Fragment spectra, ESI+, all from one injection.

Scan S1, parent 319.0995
INTENSE (over 25%) at m/z 273.0942 [C10H18NaO7+ (loss of CH2O2)], 319.0999 [C11H20NaO9+ precursor].
MODERATE (5 to 25%) at m/z 157.0472 [C5H10NaO4+], 161.0123, 203.0525 [C6H12NaO6+].
FAINT (up to 5%) at m/z 143.0014, 160.0125, 185.0421 [C6H10NaO5+], 205.0012, 223.0121.
ID: Ion C11H20NaO9+, likely [M+Na]+ of C11H20O9; structure open. Confidence 0.98. RT = 301 s

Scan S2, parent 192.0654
INTENSE (over 25%) at m/z 146.0600 [C9H8NO+ (loss of CH2O2)], 174.0549 [C10H8NO2+ (loss of H2O)].
MODERATE (5 to 25%) at m/z 94.0651 [C6H8N+ (loss of C4H2O3)], 99.0076 [C4H3O3+ (loss of C6H7N)], 104.0495 [C7H6N+ (loss of C3H4O3)], 129.0181, 132.0444 [C8H6NO+ (loss of C2H4O2)], 150.0550 [C8H8NO2+ (loss of C2H2O)], 164.0706 [C9H10NO2+ (loss of CO)], 192.0656 [C10H10NO3+ precursor].
ID: The ion is C10H10NO3+. May be an in-source fragment. Confidence 1.00. RT = 306 s

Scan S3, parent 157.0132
INTENSE (over 25%) at m/z 111.0078 [C5H3O3+ (loss of CH2O2)], 129.0182 [C5H5O4+ (loss of CO)], 139.0026.
MODERATE (5 to 25%) at m/z 157.0133 [C6H5O5+ precursor].
FAINT (up to 5%) at m/z 83.0130, 97.0650, 101.9969, 111.0442, 120.0075.
ID: The ion is C6H5O5+. May be an in-source fragment. Confidence 1.00. RT = 311 s

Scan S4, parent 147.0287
INTENSE (over 25%) at m/z 87.0077 [C3H3O3+ (loss of C2H4O2)], 129.0182 [C5H5O4+ (loss of H2O)].
MODERATE (5 to 25%) at m/z 91.0543, 119.0491, 123.9645.
FAINT (up to 5%) at m/z 71.0494, 84.0445, 84.0809, 85.0285, 112.1121.
ID: The ion is C5H7O5+. May be an in-source fragment. Confidence 1.00. RT = 319 s

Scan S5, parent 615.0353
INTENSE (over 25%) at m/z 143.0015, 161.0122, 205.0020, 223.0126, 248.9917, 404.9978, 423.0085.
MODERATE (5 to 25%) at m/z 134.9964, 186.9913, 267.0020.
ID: Unassigned. RT = 319 s

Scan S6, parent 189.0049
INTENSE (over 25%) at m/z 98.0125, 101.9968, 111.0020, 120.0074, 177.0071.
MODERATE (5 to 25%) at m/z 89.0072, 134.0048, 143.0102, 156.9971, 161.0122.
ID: No confident match or formula. RT = 320 s

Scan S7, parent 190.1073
INTENSE (over 25%) at m/z 84.0809 [C5H10N+], 85.0649 [C5H9O+], 102.0913 [C5H12NO+ (loss of C3H4O3)], 144.1019 [C7H14NO2+ (loss of CH2O2)], 148.0968 [C6H14NO3+ (loss of C2H2O)].
MODERATE (5 to 25%) at m/z 86.0601 [C4H8NO+], 111.0019, 172.0967 [C8H14NO3+ (loss of H2O)], 190.1073 [C8H16NO4+ precursor].
FAINT (up to 5%) at m/z 120.0073.
ID: The ion is C8H16NO4+. Confidence 1.00. RT = 322 s

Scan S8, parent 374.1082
INTENSE (over 25%) at m/z 124.0393 [C6H6NO2+], 180.0656 [C9H10NO3+], 198.0761 [C9H12NO4+].
MODERATE (5 to 25%) at m/z 85.0285 [C4H5O2+], 106.0287 [C6H4NO+], 141.0182 [C6H5O4+], 212.0891.
FAINT (up to 5%) at m/z 113.0233 [C5H5O3+], 131.0338, 374.1066 [C15H20NO10+ precursor].
ID: The ion is C15H20NO10+. Likely class: Organooxygen compounds. Confidence 1.00. RT = 325 s

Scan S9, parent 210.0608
INTENSE (over 25%) at m/z 86.0601, 129.0182 [C5H5O4+ (loss of CH7NO3)], 147.0290 [C5H7O5+ (loss of CH5NO2)], 157.0134 [C6H5O5+ (loss of 2 H2O + NH3)], 186.9671.
MODERATE (5 to 25%) at m/z 105.0170, 121.0648, 139.0027, 151.0226, 192.1021.
ID: The ion is C6H12NO7+. Confidence 1.00. RT = 328 s

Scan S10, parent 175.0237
INTENSE (over 25%) at m/z 111.0077 [C5H3O3+ (loss of CH2O2 + H2O)], 129.0182 [C5H5O4+ (loss of CH2O2)], 139.0025.
MODERATE (5 to 25%) at m/z 87.0078 [C3H3O3+ (loss of C3H4O3)], 115.0025 [C4H3O4+ (loss of C2H4O2)], 157.0132 [C6H5O5+ (loss of H2O)].
FAINT (up to 5%) at m/z 70.0653, 83.0493, 91.0541, 119.0856.
ID: The ion is C6H7O6+. Confidence 1.00. RT = 328 s

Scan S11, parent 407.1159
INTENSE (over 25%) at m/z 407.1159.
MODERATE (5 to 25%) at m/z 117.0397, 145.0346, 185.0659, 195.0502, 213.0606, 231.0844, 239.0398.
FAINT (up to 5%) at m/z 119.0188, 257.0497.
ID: Unassigned. RT = 328 s

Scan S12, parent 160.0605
INTENSE (over 25%) at m/z 86.0601 [C4H8NO+ (loss of C2H2O3)], 114.0550 [C5H8NO2+ (loss of CH2O2)], 160.0605 [C6H10NO4+ precursor].
FAINT (up to 5%) at m/z 101.0233, 118.0651, 132.0806, 142.0499.
ID: The ion is C6H10NO4+. Confidence 1.00. RT = 335 s

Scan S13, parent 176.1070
INTENSE (over 25%) at m/z 105.0335 [C7H5O+ (loss of C4H9N)], 176.1066 [C11H14NO+ precursor].
MODERATE (5 to 25%) at m/z 130.0651 [C9H8N+ (loss of C2H6O)], 134.0598 [C8H8NO+ (loss of C3H6)], 158.0600.
FAINT (up to 5%) at m/z 70.0654, 128.9508, 146.9617, 153.9371, 158.0814.
ID: The ion is C11H14NO+. Confidence 0.99. RT = 344 s

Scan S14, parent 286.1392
INTENSE (over 25%) at m/z 70.0654 [C4H8N+], 112.0757 [C6H10NO+], 140.0706 [C7H10NO2+].
MODERATE (5 to 25%) at m/z 157.0973 [C7H13N2O2+].
FAINT (up to 5%) at m/z 147.0764, 286.1388 [C12H20N3O5+ precursor].
ID: Ion C12H20N3O5+, likely [M+H]+ of C12H19N3O5; structure open. Likely class: Carboxylic acids and derivatives. Confidence 1.00. RT = 356 s.
Structure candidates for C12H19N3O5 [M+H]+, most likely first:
CC(=O)N1CCCC1C(=O)NC(CCC(N)=O)C(=O)O (in silico), p=0.15
other, p=0.85

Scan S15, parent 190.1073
INTENSE (over 25%) at m/z 84.0809 [C5H10N+], 85.0648 [C5H9O+], 102.0913 [C5H12NO+ (loss of C3H4O3)], 144.1019 [C7H14NO2+ (loss of CH2O2)], 148.0967 [C6H14NO3+ (loss of C2H2O)], 166.9429, 190.1072 [C8H16NO4+ precursor].
MODERATE (5 to 25%) at m/z 107.9058, 143.9271, 172.0968 [C8H14NO3+ (loss of H2O)].
ID: The ion is C8H16NO4+. Confidence 1.00. RT = 368 s

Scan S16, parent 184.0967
INTENSE (over 25%) at m/z 95.0492 [C6H7O+ (loss of C3H7NO2)], 124.0757 [C7H10NO+ (loss of C2H4O2)], 184.0969 [C9H14NO3+ precursor].
MODERATE (5 to 25%) at m/z 86.0965 [C5H12N+ (loss of C4H2O3)], 96.0807 [C6H10N+ (loss of C3H4O3)], 138.0916 [C8H12NO+ (loss of CH2O2)], 142.0502 [C6H8NO3+ (loss of C3H6)], 142.0862 [C7H12NO2+ (loss of C2H2O)], 166.0500, 166.0863 [C9H12NO2+ (loss of H2O)].
ID: The ion is C9H14NO3+. Confidence 0.99. RT = 396 s

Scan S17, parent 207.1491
INTENSE (over 25%) at m/z 72.0810 [C4H10N+], 91.0542 [C7H7+], 190.1226 [C12H16NO+ (loss of NH3)].
MODERATE (5 to 25%) at m/z 85.0650 [C5H9O+], 120.0808 [C8H10N+ (loss of C4H9NO)], 207.1497 [C12H19N2O+ precursor].
FAINT (up to 5%) at m/z 84.9598, 136.0758, 147.1171, 201.9427.
ID: Ion C12H19N2O+, likely [M+H]+ of C12H18N2O; structure open. Likely class: Benzene and substituted derivatives. Confidence 0.99. RT = 399 s.
Structure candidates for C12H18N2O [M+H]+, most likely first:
N-(4-aminobutyl)-2-phenylacetamide, NCCCCNC(=O)Cc1ccccc1 (in silico), p=0.22
other, p=0.78

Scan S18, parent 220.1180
INTENSE (over 25%) at m/z 90.0550 [C3H8NO2+], 202.1073 [C9H16NO4+ (loss of H2O)], 220.1181 [C9H18NO5+ precursor].
MODERATE (5 to 25%) at m/z 72.0447 [C3H6NO+], 85.0649 [C5H9O+], 98.0236 [C4H4NO2+], 116.0342 [C4H6NO3+ (*C(=O)NCCC(=O)O)], 124.0757 [C7H10NO+ (loss of C2H8O4)], 142.0864 [C7H12NO2+ (loss of C2H6O3)], 184.0969 [C9H14NO3+ (loss of 2 H2O)].
ID: Level 2: pantothenic acid | C9H17NO5 | [M+H]+ | CC(C)(CO)C(O)C(=O)NCCC(=O)O. RT = 401 s

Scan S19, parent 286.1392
INTENSE (over 25%) at m/z 70.0654 [C4H8N+], 112.0757 [C6H10NO+], 140.0706 [C7H10NO2+].
MODERATE (5 to 25%) at m/z 157.0973 [C7H13N2O2+].
FAINT (up to 5%) at m/z 147.0767, 286.1390 [C12H20N3O5+ precursor].
ID: Ion C12H20N3O5+, likely [M+H]+ of C12H19N3O5; structure open. Likely class: Carboxylic acids and derivatives. Confidence 1.00. RT = 403 s.
Structure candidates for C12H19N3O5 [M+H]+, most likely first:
CC(=O)N1CCCC1C(=O)NC(CCC(N)=O)C(=O)O (in silico), p=0.15
other, p=0.85

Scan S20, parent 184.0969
INTENSE (over 25%) at m/z 95.0491 [C6H7O+ (loss of C3H7NO2)], 124.0757 [C7H10NO+ (loss of C2H4O2)], 184.0969 [C9H14NO3+ precursor].
MODERATE (5 to 25%) at m/z 86.0967 [C5H12N+ (loss of C4H2O3)], 113.0597 [C6H9O2+ (loss of C3H5NO)], 138.0551 [C7H8NO2+ (loss of C2H6O)], 142.0861 [C7H12NO2+ (loss of C2H2O)], 156.1017 [C8H14NO2+ (loss of CO)], 166.0501, 166.0854 [C9H12NO2+ (loss of H2O)].
ID: The ion is C9H14NO3+. Confidence 0.99. RT = 422 s

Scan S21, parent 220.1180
INTENSE (over 25%) at m/z 90.0550 [C3H8NO2+], 202.1073 [C9H16NO4+ (loss of H2O)], 220.1179 [C9H18NO5+ precursor].
MODERATE (5 to 25%) at m/z 85.0648 [C5H9O+], 98.0236 [C4H4NO2+], 103.0753 [C5H11O2+ (*C(O)C(C)(C)CO)], 116.0342 [C4H6NO3+ (*C(=O)NCCC(=O)O)], 124.0757 [C7H10NO+ (loss of C2H8O4)], 142.0863 [C7H12NO2+ (loss of C2H6O3)], 184.0969 [C9H14NO3+ (loss of 2 H2O)].
ID: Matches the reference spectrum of pantothenic acid. Formula C9H17NO5, ion [M+H]+, structure CC(C)(CO)C(O)C(=O)NCCC(=O)O. A positional isomer or stereoisomer could give the same spectrum. Compound class: Organic oxygen compounds / Organooxygen compounds. RT = 430 s

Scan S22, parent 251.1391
INTENSE (over 25%) at m/z 163.0390 [C9H7O3+ caffeoyl acylium].
MODERATE (5 to 25%) at m/z 72.0811 [C4H10N+ (*CCCCN)], 89.1074 [C4H13N2+ (*NCCCCN)], 135.0440 [C8H7O2+ (*C=Cc1ccc(O)c(O)c1)], 145.0284, 234.1125 [C13H16NO3+ (loss of NH3)], 251.1383 [C13H19N2O3+ precursor].
FAINT (up to 5%) at m/z 89.0386 [C7H5+], 117.0335 [C8H5O+], 136.0618.
ID: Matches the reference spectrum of Caffeoyl putrescin. Formula C13H18N2O3, ion [M+H]+, structure NCCCCNC(=O)C=Cc1ccc(O)c(O)c1. Class: Cinnamic acids and derivatives. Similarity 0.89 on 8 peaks. RT = 439 s

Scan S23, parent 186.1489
INTENSE (over 25%) at m/z 186.1489 [C10H20NO2+ precursor].
MODERATE (5 to 25%) at m/z 70.0654 [C4H8N+], 81.0700 [C6H9+], 84.0809 [C5H10N+], 85.0285 [C4H5O2+], 107.0855 [C8H11+ (loss of C2H9NO2)], 109.1012 [C8H13+ (loss of C2H7NO2)], 126.0549, 133.1012 [C10H13+ (loss of 2 H2O + NH3)], 168.1383 [C10H18NO+ (loss of H2O)].
ID: The ion is C10H20NO2+. Confidence 1.00. RT = 443 s

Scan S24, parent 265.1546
INTENSE (over 25%) at m/z 145.0284 [C9H5O2+], 177.0546 [C10H9O3+ feruloyl acylium].
MODERATE (5 to 25%) at m/z 72.0811 [C4H10N+ (*CCCCN)], 86.0965, 89.1073 [C4H13N2+ (*NCCCCN)], 117.0334 [C8H5O+], 265.1545 [C14H21N2O3+ precursor].
FAINT (up to 5%) at m/z 149.0597 [C9H9O2+ (*C=Cc1ccc(O)c(OC)c1)], 175.1193, 248.1281 [C14H18NO3+ (loss of NH3)].
ID: [M+H]+, C14H20N2O3, c1cc(O)c(OC)cc1C=CC(=O)NCCCCN, Feruloylputrescine [level 2]. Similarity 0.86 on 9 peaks. RT = 444 s

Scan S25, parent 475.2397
INTENSE (over 25%) at m/z 72.0810 [C4H10N+], 148.0605 [C5H10NO4+], 201.1233 [C9H17N2O3+], 229.1184 [C10H17N2O4+], 247.1287 [C10H19N2O5+].
MODERATE (5 to 25%) at m/z 84.0445 [C4H6NO+], 84.0809 [C5H10N+], 86.0965 [C5H12N+], 102.0550 [C4H8NO2+], 183.1128 [C9H15N2O2+].
ID: Ion C20H35N4O9+, likely [M+H]+ of C20H34N4O9; structure open. Likely class: Polypeptides. Confidence 1.00. RT = 444 s.
Structure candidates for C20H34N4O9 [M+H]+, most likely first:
CC(C)C(NC(=O)C(N)CCC(=O)O)C(=O)NC(C(=O)NC(CCC(=O)O)C(=O)O)C(C)C (in silico), p=0.20
other, p=0.80

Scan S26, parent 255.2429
INTENSE (over 25%) at m/z 72.0810 [C4H10N+], 184.1696 [C11H22NO+ (loss of C4H9N)], 255.2429 [C15H31N2O+ precursor].
MODERATE (5 to 25%) at m/z 120.0807 [C8H10N+], 127.1117 [C8H15O+].
FAINT (up to 5%) at m/z 70.0655, 84.0809, 158.0927, 175.1189, 207.1131.
ID: The ion is C15H31N2O+. Confidence 0.99. RT = 448 s.
Structure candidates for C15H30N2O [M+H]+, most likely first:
CCCCCCCC(=O)NCCCN1CCCC1 (in silico), p=0.15
other, p=0.85

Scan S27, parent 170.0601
INTENSE (over 25%) at m/z 115.0542 [C9H7+ (loss of C2HNO)], 170.0600 [C11H8NO+ precursor].
MODERATE (5 to 25%) at m/z 81.0700, 124.0758, 142.0651 [C10H8N+ (loss of CO)].
FAINT (up to 5%) at m/z 79.0545, 82.0651, 93.0700, 96.0810, 152.0706.
ID: The ion is C11H8NO+. Confidence 1.00. RT = 450 s

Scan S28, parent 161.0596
INTENSE (over 25%) at m/z 133.0648 [C9H9O+ (loss of CO)], 161.0597 [C10H9O2+ precursor].
MODERATE (5 to 25%) at m/z 105.0699 [C8H9+ (loss of C2O2)], 115.0541 [C9H7+ (loss of CH2O2)].
FAINT (up to 5%) at m/z 79.0544, 84.0809, 91.0542, 103.0541, 133.1001, 143.0492.
ID: The ion is C10H9O2+. Confidence 1.00. RT = 455 s

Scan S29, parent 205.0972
INTENSE (over 25%) at m/z 118.0651 [C8H8N+ (loss of C3H5NO2)], 146.0600 [C9H8NO+ (loss of C2H5NO)], 188.0706 [C11H10NO2+ (loss of NH3)].
MODERATE (5 to 25%) at m/z 132.0807 [C9H10N+ (loss of C2H3NO2)], 144.0808 [C10H10N+ (loss of CH3NO2)], 159.0917 [C10H11N2+ (loss of CH2O2)], 170.0600 [C11H8NO+ (loss of H2O + NH3)].
FAINT (up to 5%) at m/z 85.0285, 142.0651 [C10H8N+ (loss of CH5NO2)], 143.0729.
ID: Tryptophan, C11H12N2O2, [M+H]+, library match (level 2). SMILES NC(Cc1c[nH]c2ccccc12)C(=O)O Ambiguous: O=C(O)CNCc1c[nH]c2ccccc12 fits too. (Indoles and derivatives). RT = 456 s

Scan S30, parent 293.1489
INTENSE (over 25%) at m/z 147.0440 [C9H7O2+].
MODERATE (5 to 25%) at m/z 84.0809 [C5H10N+], 119.0491 [C8H7O+], 130.0863 [C6H12NO2+], 147.1127 [C6H15N2O2+], 293.1490 [C15H21N2O4+ precursor].
FAINT (up to 5%) at m/z 91.0542, 102.0914, 202.1074, 230.1176.
ID: Ion C15H21N2O4+, likely [M+H]+ of C15H20N2O4; structure open. Likely class: Cinnamic acids and derivatives. Confidence 1.00. RT = 456 s.
Structure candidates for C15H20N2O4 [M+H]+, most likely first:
NC(CCCCNC(=O)C=Cc1ccc(O)cc1)C(=O)O (in silico), p=0.25
other, p=0.75

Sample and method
Organism or sample type: Solanum lycopersicum
Instrument: Q Exactive
Study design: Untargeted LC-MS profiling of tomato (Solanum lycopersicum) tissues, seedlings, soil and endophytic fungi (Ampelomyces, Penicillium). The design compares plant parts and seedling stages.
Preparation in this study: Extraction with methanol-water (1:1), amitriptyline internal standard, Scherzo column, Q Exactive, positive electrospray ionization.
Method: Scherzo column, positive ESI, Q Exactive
Material: Leaves
Extract: methanol-water (1:1)
Title: Tomato Endophyte Positive Mode
Repository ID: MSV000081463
